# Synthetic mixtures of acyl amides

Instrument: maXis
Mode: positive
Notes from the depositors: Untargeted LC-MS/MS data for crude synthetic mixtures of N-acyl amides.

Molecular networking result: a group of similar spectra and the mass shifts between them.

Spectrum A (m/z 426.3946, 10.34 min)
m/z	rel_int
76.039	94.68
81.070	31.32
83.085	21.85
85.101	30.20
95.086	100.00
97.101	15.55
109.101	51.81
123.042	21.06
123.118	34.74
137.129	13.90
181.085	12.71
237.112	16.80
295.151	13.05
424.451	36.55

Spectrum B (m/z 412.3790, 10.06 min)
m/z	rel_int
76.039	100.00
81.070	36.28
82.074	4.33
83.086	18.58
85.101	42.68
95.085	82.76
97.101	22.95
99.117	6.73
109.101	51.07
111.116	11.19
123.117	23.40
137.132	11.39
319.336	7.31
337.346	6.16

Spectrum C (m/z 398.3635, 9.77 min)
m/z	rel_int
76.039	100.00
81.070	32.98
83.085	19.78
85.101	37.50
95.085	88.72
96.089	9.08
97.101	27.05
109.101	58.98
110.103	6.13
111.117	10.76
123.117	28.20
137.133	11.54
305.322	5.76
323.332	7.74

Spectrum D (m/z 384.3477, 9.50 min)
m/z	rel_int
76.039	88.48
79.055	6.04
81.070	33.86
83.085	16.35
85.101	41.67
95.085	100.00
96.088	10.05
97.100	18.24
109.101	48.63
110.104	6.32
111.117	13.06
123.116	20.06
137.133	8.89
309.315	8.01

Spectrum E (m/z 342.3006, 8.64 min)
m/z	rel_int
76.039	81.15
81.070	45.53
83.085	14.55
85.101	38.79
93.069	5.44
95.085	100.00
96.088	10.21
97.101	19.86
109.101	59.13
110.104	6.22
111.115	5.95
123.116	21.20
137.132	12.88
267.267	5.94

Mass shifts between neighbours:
C - D: 14.016 (+CH2)
B - C: 14.016 (+CH2)
A - C: 28.031 (+C2H4)
D - E: 42.047 (+C3H6)

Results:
C: [M+H]+, C24H47NO3, CCCCCCCCCCCCCCCCCCCCCC(=O)NCC(=O)O, N-docosanoylglycine [level 2] The spectrum does not place double bonds or branches.
D: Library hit: C(C)CCCCCCCCCCCCCCCCCCC(=O)NCC(=O)O; C23H45NO3; [M+H]+. Chain isomers are possible.
B: C25H49NO3, seen as [M+H]+. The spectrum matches Tricosanoylglycine, CCCCCCCCCCCCCCCCCCCCCCC(=O)NCC(=O)O (MSI level 2). Branching and double-bond position are not determined by this spectrum.
A: Level 2: Tetracosanoylglycine | C26H51NO3 | [M+H]+ | CCCCCCCCCCCCCCCCCCCCCCCC(=O)NCC(=O)O Chain isomers are possible.
E: [M+H]+ of N-Stearoylglycine (C20H39NO3); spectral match. C(C)CCCCCCCCCCCCCCCC(=O)NCC(=O)O The spectrum does not place double bonds or branches.
